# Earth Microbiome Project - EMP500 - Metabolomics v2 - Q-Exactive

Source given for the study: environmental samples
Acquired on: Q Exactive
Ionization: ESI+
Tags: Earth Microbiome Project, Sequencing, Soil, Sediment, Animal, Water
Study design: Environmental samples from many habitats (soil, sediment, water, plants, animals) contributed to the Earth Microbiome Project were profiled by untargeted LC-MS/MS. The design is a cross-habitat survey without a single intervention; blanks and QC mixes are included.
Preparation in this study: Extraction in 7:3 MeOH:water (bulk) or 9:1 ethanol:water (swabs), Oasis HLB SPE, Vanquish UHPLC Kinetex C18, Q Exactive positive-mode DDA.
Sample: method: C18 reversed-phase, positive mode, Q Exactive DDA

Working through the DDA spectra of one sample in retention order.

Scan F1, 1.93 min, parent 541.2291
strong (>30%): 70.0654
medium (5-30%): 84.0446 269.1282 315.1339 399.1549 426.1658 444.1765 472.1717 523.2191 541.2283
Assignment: Likely formula C27H32N4O8 ([M+H]+, ion C27H33N4O8+).
Annotated peaks: 70.0654 C4H8N+; 84.0446 C4H6NO+; 269.1282 C16H17N2O2+; 315.1339 C17H19N2O4+; 399.1549 C21H23N2O6+; 426.1658 C22H24N3O6+; 444.1765 C22H26N3O7+; 472.1717 C23H26N3O8+; 523.2191 C27H31N4O7+; 541.2283 C27H33N4O8+ precursor
Candidates for C27H32N4O8 [M+H]+, with the chance of each: 12% CC(O)C1NC(=O)C(NC(=O)C2CCCN2)Cc2ccc(O)c(c2)Oc2ccc(cc2)CC(C(=O)O)NC1=O (in silico); 88% not listed

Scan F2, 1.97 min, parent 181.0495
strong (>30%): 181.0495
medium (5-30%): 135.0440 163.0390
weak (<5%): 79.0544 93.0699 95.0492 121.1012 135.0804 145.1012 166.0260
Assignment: The ion is C9H9O4+.
Annotated peaks: 79.0544 C6H7+; 93.0699 C7H9+; 95.0492 C6H7O+; 135.0440 C8H7O2+; 163.0390 C9H7O3+; 166.0260 C8H6O4+•; 181.0495 C9H9O4+ precursor

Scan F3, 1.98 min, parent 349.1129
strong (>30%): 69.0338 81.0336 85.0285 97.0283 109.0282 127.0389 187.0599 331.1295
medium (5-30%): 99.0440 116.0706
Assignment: The ion is best explained as C14H21O10+.
Annotated peaks: 69.0338 C4H5O+; 81.0336 C5H5O+; 85.0285 C4H5O2+; 97.0283 C5H5O2+; 99.0440 C5H7O2+; 109.0282 C6H5O2+; 127.0389 C6H7O3+; 187.0599 C8H11O5+

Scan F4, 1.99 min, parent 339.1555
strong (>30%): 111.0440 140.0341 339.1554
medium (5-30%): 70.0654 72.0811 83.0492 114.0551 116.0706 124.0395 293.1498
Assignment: Tentative composition C16H23N2O6+.
Annotated peaks: 70.0654 C4H8N+; 72.0811 C4H10N+; 83.0492 C5H7O+; 111.0440 C6H7O2+; 114.0551 C5H8NO2+; 116.0706 C5H10NO2+; 124.0395 C6H6NO2+; 140.0341 C6H6NO3+; 293.1498 C15H21N2O4+; 339.1554 C16H23N2O6+ precursor

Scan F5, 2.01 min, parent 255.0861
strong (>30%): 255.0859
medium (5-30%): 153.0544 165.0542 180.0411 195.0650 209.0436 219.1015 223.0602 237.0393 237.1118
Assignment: The ion is C12H15O6+.
Annotated peaks: 153.0544 C8H9O3+; 165.0542 C9H9O3+; 180.0411 C9H8O4+•; 195.0650 C10H11O4+; 209.0436 C10H9O5+; 223.0602 C11H11O5+; 255.0859 C12H15O6+ precursor
Candidates for C12H14O6 [M+H]+, with the chance of each: 6% COC1=C(OC)C(=O)C(CCC(=O)O)=C(C)C1=O; 4% C=CC12OC3(C)OC4C5OC(C)(OC41)OC2C5O3; 90% not listed

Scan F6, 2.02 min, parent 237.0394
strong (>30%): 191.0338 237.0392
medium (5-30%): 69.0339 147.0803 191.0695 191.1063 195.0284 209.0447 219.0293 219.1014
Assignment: The ion is C11H9O6+.
Annotated peaks: 69.0339 C4H5O+; 191.0338 C10H7O4+; 195.0284 C9H7O5+; 209.0447 C10H9O5+; 219.0293 C11H7O5+; 237.0392 C11H9O6+ precursor

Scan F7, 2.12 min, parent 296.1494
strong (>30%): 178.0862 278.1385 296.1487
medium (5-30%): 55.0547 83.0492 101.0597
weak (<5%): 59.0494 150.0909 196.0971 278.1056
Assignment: The ion is C15H22NO5+.
Annotated peaks: 55.0547 C4H7+; 83.0492 C5H7O+; 101.0597 C5H9O2+; 150.0909 C9H12NO+; 178.0862 C10H12NO2+; 196.0971 C10H14NO3+; 278.1385 C15H20NO4+; 296.1487 C15H22NO5+ precursor

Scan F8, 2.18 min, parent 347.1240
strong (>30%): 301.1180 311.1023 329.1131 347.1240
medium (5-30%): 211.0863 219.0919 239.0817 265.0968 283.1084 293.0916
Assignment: Likely formula C17H18N2O6 ([M+H]+, ion C17H19N2O6+).
Annotated peaks: 211.0863 C13H11N2O+; 219.0919 C15H11N2+; 239.0817 C14H11N2O2+; 265.0968 C16H13N2O2+; 283.1084 C16H15N2O3+; 293.0916 C17H13N2O3+; 301.1180 C16H17N2O4+; 311.1023 C17H15N2O4+; 329.1131 C17H17N2O5+; 347.1240 C17H19N2O6+ precursor
Candidates for C17H18N2O6 [M+H]+, with the chance of each: 13% O=C(O)c1cc2c([nH]c3ccccc32)c(C(O)CC(O)C(O)CO)n1 (in silico); 4% O=C(O)C(O)CC(O)C(O)C(O)c1nccc2c1[nH]c1ccccc12 (in silico); 83% not listed

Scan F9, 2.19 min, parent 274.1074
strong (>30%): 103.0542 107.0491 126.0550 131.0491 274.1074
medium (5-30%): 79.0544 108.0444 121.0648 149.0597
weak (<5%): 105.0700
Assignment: The ion is C15H16NO4+.
Annotated peaks: 79.0544 C6H7+; 103.0542 C8H7+; 105.0700 C8H9+; 107.0491 C7H7O+; 108.0444 C6H6NO+; 121.0648 C8H9O+; 126.0550 C6H8NO2+; 131.0491 C9H7O+; 149.0597 C9H9O2+; 274.1074 C15H16NO4+ precursor
Candidates for C15H15NO4 [M+H]+, with the chance of each: 18% Cc1cc(O)cc(=O)n1C(Cc1ccccc1)C(=O)O; 16% Cc1c(O)c(=O)ccn1C(Cc1ccccc1)C(=O)O; 66% not listed

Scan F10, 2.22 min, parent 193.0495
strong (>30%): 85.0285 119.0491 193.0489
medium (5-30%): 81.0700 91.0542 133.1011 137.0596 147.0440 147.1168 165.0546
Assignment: Likely formula C10H8O4 ([M+H]+, ion C10H9O4+).
Annotated peaks: 85.0285 C4H5O2+; 91.0542 C7H7+; 119.0491 C8H7O+; 137.0596 C8H9O2+; 147.0440 C9H7O2+; 165.0546 C9H9O3+; 193.0489 C10H9O4+ precursor

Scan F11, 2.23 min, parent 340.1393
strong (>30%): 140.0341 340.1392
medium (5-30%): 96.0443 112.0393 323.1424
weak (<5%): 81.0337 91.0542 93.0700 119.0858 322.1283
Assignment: Likely formula C16H21NO7 ([M+H]+, ion C16H22NO7+).
Annotated peaks: 81.0337 C5H5O+; 91.0542 C7H7+; 93.0700 C7H9+; 96.0443 C5H6NO+; 112.0393 C5H6NO2+; 119.0858 C9H11+; 140.0341 C6H6NO3+; 322.1283 C16H20NO6+; 340.1392 C16H22NO7+ precursor

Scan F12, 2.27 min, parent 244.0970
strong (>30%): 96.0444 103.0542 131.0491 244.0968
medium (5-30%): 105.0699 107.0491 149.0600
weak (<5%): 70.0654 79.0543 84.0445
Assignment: The ion is C14H14NO3+.
Annotated peaks: 79.0543 C6H7+; 96.0444 C5H6NO+; 103.0542 C8H7+; 105.0699 C8H9+; 107.0491 C7H7O+; 131.0491 C9H7O+; 149.0600 C9H9O2+; 244.0968 C14H14NO3+ precursor
Candidates for C14H14NO3 [M]+, with the chance of each: 30% 2-(3-hydroxypyridin-1-ium-1-yl)-3-phenylpropanoate, O=C(O)C(Cc1ccccc1)[n+]1cccc(O)c1; 70% not listed

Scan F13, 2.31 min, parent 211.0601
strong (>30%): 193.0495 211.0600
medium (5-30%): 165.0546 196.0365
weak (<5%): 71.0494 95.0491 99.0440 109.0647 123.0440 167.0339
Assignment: Likely formula C10H10O5 ([M+H]+, ion C10H11O5+).
Annotated peaks: 99.0440 C5H7O2+; 109.0647 C7H9O+; 123.0440 C7H7O2+; 165.0546 C9H9O3+; 167.0339 C8H7O4+; 193.0495 C10H9O4+; 196.0365 C9H8O5+•; 211.0600 C10H11O5+ precursor

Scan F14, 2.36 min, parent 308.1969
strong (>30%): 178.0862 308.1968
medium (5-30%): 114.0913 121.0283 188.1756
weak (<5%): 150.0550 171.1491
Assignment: Likely formula C16H25N3O3 ([M+H]+, ion C16H26N3O3+). Likely class: Benzene and substituted derivatives.
Annotated peaks: 114.0913 C6H12NO+; 121.0283 C7H5O2+; 178.0862 C10H12NO2+; 188.1756 C9H22N3O+; 308.1968 C16H26N3O3+ precursor
Candidates for C16H25N3O3 [M+H]+, with the chance of each: 8% CC(=O)NCCCCNCCCNC(=O)c1ccc(O)cc1 (in silico); 8% CC(=O)NCCCCNCCCNC(=O)c1ccccc1O (in silico); 84% not listed

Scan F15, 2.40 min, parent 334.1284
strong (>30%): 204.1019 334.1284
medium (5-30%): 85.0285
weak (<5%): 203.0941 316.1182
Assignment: Tentative composition C17H20NO6+.
Annotated peaks: 85.0285 C4H5O2+; 204.1019 C12H14NO2+; 334.1284 C17H20NO6+ precursor
Candidates for C17H19NO6 [M+H]+, with the chance of each: 12% COC(=O)C=CC(=O)OCC(C)(C)C(=O)C(=O)Nc1ccccc1; 3% CCCC(=O)Nc1ccc(C(=O)COC(=O)C2=COCCO2)cc1; 85% not listed

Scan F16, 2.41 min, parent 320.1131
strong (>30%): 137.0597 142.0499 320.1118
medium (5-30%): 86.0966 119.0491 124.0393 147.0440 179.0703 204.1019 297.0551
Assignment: Likely formula C16H17NO6 ([M+H]+, ion C16H18NO6+).
Annotated peaks: 86.0966 C5H12N+; 119.0491 C8H7O+; 124.0393 C6H6NO2+; 137.0597 C8H9O2+; 142.0499 C6H8NO3+; 147.0440 C9H7O2+; 179.0703 C10H11O3+; 204.1019 C12H14NO2+; 320.1118 C16H18NO6+ precursor

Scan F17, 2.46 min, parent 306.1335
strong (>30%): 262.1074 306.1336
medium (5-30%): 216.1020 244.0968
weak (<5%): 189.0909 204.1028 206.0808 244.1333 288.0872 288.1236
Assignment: The ion is C16H20NO5+.
Annotated peaks: 189.0909 C12H13O2+; 216.1020 C13H14NO2+; 244.0968 C14H14NO3+; 244.1333 C15H18NO2+; 262.1074 C14H16NO4+; 306.1336 C16H20NO5+ precursor

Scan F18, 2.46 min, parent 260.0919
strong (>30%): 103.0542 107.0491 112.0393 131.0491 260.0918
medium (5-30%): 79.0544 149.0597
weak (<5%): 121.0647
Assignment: The ion is C14H14NO4+.
Annotated peaks: 79.0544 C6H7+; 103.0542 C8H7+; 107.0491 C7H7O+; 112.0393 C5H6NO2+; 131.0491 C9H7O+; 149.0597 C9H9O2+; 260.0918 C14H14NO4+ precursor

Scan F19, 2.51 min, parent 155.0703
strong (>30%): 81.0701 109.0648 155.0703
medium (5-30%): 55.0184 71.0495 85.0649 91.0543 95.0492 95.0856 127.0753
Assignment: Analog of 2-(hydroxymethyl)benzoic acid (O=C(O)c1ccccc1CO); mass difference +2.0157, +H2. (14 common, 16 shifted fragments) That gives C8H10O3 ([M+H]+). Likely change: two more hydrogens (a reduced form). The scaffold is a hypothesis.
Annotated peaks: 55.0184 C3H3O+; 71.0495 C4H7O+; 81.0701 C6H9+; 85.0649 C5H9O+; 91.0543 C7H7+; 95.0492 C6H7O+; 109.0648 C7H9O+; 127.0753 C7H11O2+; 155.0703 C8H11O3+ precursor

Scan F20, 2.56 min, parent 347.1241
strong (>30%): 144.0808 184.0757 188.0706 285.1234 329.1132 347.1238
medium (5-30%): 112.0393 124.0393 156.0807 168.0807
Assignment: C17H19N2O6+ fits the precursor and fragments; [M+H]+ of C17H18N2O6. Structure not assigned.
Annotated peaks: 112.0393 C5H6NO2+; 124.0393 C6H6NO2+; 144.0808 C10H10N+; 156.0807 C11H10N+; 168.0807 C12H10N+; 184.0757 C12H10NO+; 188.0706 C11H10NO2+; 285.1234 C16H17N2O3+; 329.1132 C17H17N2O5+; 347.1238 C17H19N2O6+ precursor

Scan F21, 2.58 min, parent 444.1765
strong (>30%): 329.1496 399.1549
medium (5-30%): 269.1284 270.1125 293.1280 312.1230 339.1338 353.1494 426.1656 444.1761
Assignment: Likely formula C22H25N3O7 ([M+H]+, ion C22H26N3O7+). Likely class: Carboxylic acids and derivatives.
Annotated peaks: 269.1284 C16H17N2O2+; 270.1125 C16H16NO3+; 293.1280 C18H17N2O2+; 312.1230 C18H18NO4+; 329.1496 C18H21N2O4+; 339.1338 C19H19N2O4+; 353.1494 C20H21N2O4+; 399.1549 C21H23N2O6+; 426.1656 C22H24N3O6+; 444.1761 C22H26N3O7+ precursor
Candidates for C22H25N3O7 [M+H]+, with the chance of each: 12% COC(=O)C1Cc2ccc(cc2)Oc2cc(ccc2O)CC(N)C(=O)NC(CO)C(=O)N1 (in silico); 88% not listed

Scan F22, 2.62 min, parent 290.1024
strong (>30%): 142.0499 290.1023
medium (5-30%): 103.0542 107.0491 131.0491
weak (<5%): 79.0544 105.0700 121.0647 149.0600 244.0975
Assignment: Likely formula C15H15NO5 ([M+H]+, ion C15H16NO5+). Likely class: Phenylpropanoic acids.
Annotated peaks: 79.0544 C6H7+; 103.0542 C8H7+; 105.0700 C8H9+; 107.0491 C7H7O+; 131.0491 C9H7O+; 142.0499 C6H8NO3+; 149.0600 C9H9O2+; 290.1023 C15H16NO5+ precursor
Candidates for C15H15NO5 [M+H]+, with the chance of each: 13% O=C(O)C(Cc1ccccc1)n1cc(O)c(=O)cc1CO (in silico); 87% not listed

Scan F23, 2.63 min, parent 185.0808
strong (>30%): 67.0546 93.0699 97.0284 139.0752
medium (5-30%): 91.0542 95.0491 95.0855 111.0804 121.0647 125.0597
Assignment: The ion is C9H13O4+.
Annotated peaks: 67.0546 C5H7+; 91.0542 C7H7+; 93.0699 C7H9+; 95.0491 C6H7O+; 95.0855 C7H11+; 97.0284 C5H5O2+; 111.0804 C7H11O+; 121.0647 C8H9O+; 125.0597 C7H9O2+; 139.0752 C8H11O2+

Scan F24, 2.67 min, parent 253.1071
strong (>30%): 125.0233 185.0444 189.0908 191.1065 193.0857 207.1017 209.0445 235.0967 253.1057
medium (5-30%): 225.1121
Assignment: The ion is C13H17O5+.
Annotated peaks: 125.0233 C6H5O3+; 185.0444 C8H9O5+; 189.0908 C12H13O2+; 191.1065 C12H15O2+; 193.0857 C11H13O3+; 207.1017 C12H15O3+; 209.0445 C10H9O5+; 225.1121 C12H17O4+; 235.0967 C13H15O4+; 253.1057 C13H17O5+ precursor

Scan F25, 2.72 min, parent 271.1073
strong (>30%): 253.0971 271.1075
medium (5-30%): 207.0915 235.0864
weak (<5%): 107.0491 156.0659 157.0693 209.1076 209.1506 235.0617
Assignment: Likely formula C15H14N2O3 ([M+H]+, ion C15H15N2O3+).
Annotated peaks: 107.0491 C7H7O+; 156.0659 C7H10NO3+; 207.0915 C14H11N2+; 235.0864 C15H11N2O+; 253.0971 C15H13N2O2+; 271.1075 C15H15N2O3+ precursor
Candidates, with the chance of each: 10% Apaziquone, Cn1c(C=CCO)c(CO)c2c1C(=O)C=C(N1CC1)C2=O as [M+H-H2O]+; 3% 2-[(4-hydroxy-3,5-dimethylphenyl)diazenyl]benzoic acid, Cc1cc(N=Nc2ccccc2C(=O)O)cc(C)c1O as [M+H]+; 87% not listed

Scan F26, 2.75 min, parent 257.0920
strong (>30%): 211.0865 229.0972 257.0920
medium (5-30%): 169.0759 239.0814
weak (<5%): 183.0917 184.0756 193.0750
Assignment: Likely formula C14H12N2O3 ([M+H]+, ion C14H13N2O3+).
Annotated peaks: 169.0759 C11H9N2+; 183.0917 C12H11N2+; 184.0756 C12H10NO+; 211.0865 C13H11N2O+; 229.0972 C13H13N2O2+; 239.0814 C14H11N2O2+; 257.0920 C14H13N2O3+ precursor
Candidates for C14H12N2O3 [M+H]+, with the chance of each: 28% dichotomine A, CC(O)c1nc(C(=O)O)cc2c1[nH]c1ccccc12; 72% not listed

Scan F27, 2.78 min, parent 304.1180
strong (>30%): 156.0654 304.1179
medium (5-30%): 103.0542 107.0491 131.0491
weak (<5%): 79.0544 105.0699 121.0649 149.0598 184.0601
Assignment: Likely formula C16H17NO5 ([M+H]+, ion C16H18NO5+).
Annotated peaks: 79.0544 C6H7+; 103.0542 C8H7+; 107.0491 C7H7O+; 121.0649 C8H9O+; 131.0491 C9H7O+; 149.0598 C9H9O2+; 156.0654 C7H10NO3+; 184.0601 C8H10NO4+; 304.1179 C16H18NO5+ precursor

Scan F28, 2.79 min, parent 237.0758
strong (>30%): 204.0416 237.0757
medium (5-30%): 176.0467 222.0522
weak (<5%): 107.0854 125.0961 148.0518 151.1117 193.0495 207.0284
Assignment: Likely formula C12H12O5 ([M+H]+, ion C12H13O5+).
Annotated peaks: 107.0854 C8H11+; 176.0467 C10H8O3+•; 204.0416 C11H8O4+•; 207.0284 C10H7O5+; 222.0522 C11H10O5+•; 237.0757 C12H13O5+ precursor

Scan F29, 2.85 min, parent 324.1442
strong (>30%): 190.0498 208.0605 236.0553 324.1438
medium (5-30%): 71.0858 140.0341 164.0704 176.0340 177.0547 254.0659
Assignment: Likely formula C16H21NO6 ([M+H]+, ion C16H22NO6+).
Annotated peaks: 71.0858 C5H11+; 140.0341 C6H6NO3+; 164.0704 C9H10NO2+; 176.0340 C9H6NO3+; 177.0547 C10H9O3+; 190.0498 C10H8NO3+; 208.0605 C10H10NO4+; 236.0553 C11H10NO5+; 254.0659 C11H12NO6+; 324.1438 C16H22NO6+ precursor

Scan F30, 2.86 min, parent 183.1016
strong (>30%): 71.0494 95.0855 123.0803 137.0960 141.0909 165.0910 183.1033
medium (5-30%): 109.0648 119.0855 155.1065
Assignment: Level 3: related to the [M+H]+ ion of Dihydroactinidiolide, CC1(C)CCCC2(C)OC(=O)C=C12, with +O -CH2 (+1.9793 Da). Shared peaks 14, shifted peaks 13. So [M+H]+ of C10H14O3. The formula is firmer than the structure.
Annotated peaks: 71.0494 C4H7O+; 95.0855 C7H11+; 109.0648 C7H9O+; 119.0855 C9H11+; 123.0803 C8H11O+; 137.0960 C9H13O+; 155.1065 C9H15O2+; 165.0910 C10H13O2+; 183.1033 C10H15O3+ precursor

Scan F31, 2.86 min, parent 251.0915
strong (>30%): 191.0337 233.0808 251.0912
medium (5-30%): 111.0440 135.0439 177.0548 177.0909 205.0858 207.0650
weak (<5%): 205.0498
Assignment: Likely formula C13H14O5 ([M+H]+, ion C13H15O5+). Likely class: Isocoumarins and derivatives.
Annotated peaks: 111.0440 C6H7O2+; 135.0439 C8H7O2+; 177.0548 C10H9O3+; 177.0909 C11H13O2+; 191.0337 C10H7O4+; 205.0858 C12H13O3+; 207.0650 C11H11O4+; 233.0808 C13H13O4+; 251.0912 C13H15O5+ precursor
Candidates for C13H14O5 [M+H]+, with the chance of each: 15% COc1cc(O)c2c(=O)oc(CC(C)O)cc2c1; 85% not listed

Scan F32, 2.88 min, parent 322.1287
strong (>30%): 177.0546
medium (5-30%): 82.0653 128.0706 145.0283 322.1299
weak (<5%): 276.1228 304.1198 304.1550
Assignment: Likely formula C16H19NO6 ([M+H]+, ion C16H20NO6+). Likely class: Cinnamic acids and derivatives.
Annotated peaks: 82.0653 C5H8N+; 128.0706 C6H10NO2+; 145.0283 C9H5O2+; 177.0546 C10H9O3+; 322.1299 C16H20NO6+ precursor
Candidates for C16H19NO6 [M+H]+, with the chance of each: 10% COc1cc(C=CC(=O)OC2CCNC(C(=O)O)C2)ccc1O (in silico); 5% COc1cc(C=CC(=O)O)ccc1OC(=O)CNC(=O)C(C)C (in silico); 85% not listed

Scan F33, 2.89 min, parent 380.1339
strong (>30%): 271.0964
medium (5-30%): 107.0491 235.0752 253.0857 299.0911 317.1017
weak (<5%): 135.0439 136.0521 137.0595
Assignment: Likely formula C18H18O8 ([M+NH4]+, ion C18H22NO8+).
Annotated peaks: 107.0491 C7H7O+; 235.0752 C16H11O2+; 253.0857 C16H13O3+; 271.0964 C16H15O4+; 299.0911 C17H15O5+; 317.1017 C17H17O6+

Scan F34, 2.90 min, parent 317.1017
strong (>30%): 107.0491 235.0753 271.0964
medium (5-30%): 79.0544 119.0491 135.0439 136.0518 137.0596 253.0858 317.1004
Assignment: The ion is C17H17O6+.
Annotated peaks: 79.0544 C6H7+; 107.0491 C7H7O+; 119.0491 C8H7O+; 135.0439 C8H7O2+; 136.0518 C8H8O2+•; 137.0596 C8H9O2+; 235.0753 C16H11O2+; 253.0858 C16H13O3+; 271.0964 C16H15O4+; 317.1004 C17H17O6+ precursor

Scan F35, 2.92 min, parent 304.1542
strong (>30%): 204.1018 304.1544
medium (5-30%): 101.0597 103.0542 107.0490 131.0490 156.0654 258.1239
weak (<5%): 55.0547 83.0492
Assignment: The ion is C17H22NO4+.
Annotated peaks: 55.0547 C4H7+; 83.0492 C5H7O+; 101.0597 C5H9O2+; 103.0542 C8H7+; 107.0490 C7H7O+; 131.0490 C9H7O+; 156.0654 C7H10NO3+; 204.1018 C12H14NO2+; 304.1544 C17H22NO4+ precursor

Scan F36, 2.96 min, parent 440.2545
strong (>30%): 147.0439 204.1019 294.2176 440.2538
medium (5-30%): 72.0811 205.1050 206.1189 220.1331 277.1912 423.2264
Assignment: The ion is C25H34N3O4+. Likely class: Cinnamic acids and derivatives.
Annotated peaks: 72.0811 C4H10N+; 147.0439 C9H7O2+; 204.1019 C12H14NO2+; 220.1331 C13H18NO2+; 277.1912 C16H25N2O2+; 294.2176 C16H28N3O2+; 423.2264 C25H31N2O4+; 440.2538 C25H34N3O4+ precursor

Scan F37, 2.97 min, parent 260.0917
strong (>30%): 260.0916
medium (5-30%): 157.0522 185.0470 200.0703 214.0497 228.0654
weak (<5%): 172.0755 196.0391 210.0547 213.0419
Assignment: Likely formula C14H13NO4 ([M+H]+, ion C14H14NO4+).
Annotated peaks: 157.0522 C10H7NO+•; 172.0755 C11H10NO+; 185.0470 C11H7NO2+•; 200.0703 C12H10NO2+; 210.0547 C13H8NO2+; 213.0419 C12H7NO3+•; 214.0497 C12H8NO3+; 228.0654 C13H10NO3+; 260.0916 C14H14NO4+ precursor

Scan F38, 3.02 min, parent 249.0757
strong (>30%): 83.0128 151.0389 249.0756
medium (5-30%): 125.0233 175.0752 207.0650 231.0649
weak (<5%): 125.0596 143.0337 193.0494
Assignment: Likely formula C13H12O5 ([M+H]+, ion C13H13O5+).
Annotated peaks: 83.0128 C4H3O2+; 125.0233 C6H5O3+; 125.0596 C7H9O2+; 143.0337 C6H7O4+; 151.0389 C8H7O3+; 175.0752 C11H11O2+; 207.0650 C11H11O4+; 231.0649 C13H11O4+; 249.0756 C13H13O5+ precursor
Candidates for C13H12O5 [M+H]+, with the chance of each: 44% Penicipyran B, Cc1cc(O)cc(O)c1-c1cc(O)c(C)c(=O)o1; 5% 4,7-dihydroxy-5-methyl-3-propanoylchromen-2-one, CCC(=O)c1c(O)c2c(C)cc(O)cc2oc1=O; 5% 4,7-dihydroxy-8-methyl-3-propanoylchromen-2-one, CCC(=O)c1c(O)c2ccc(O)c(C)c2oc1=O; 5% Cc1ccc(O)c(O)c1-c1cc(O)c(C)c(=O)o1 (in silico); 41% not listed
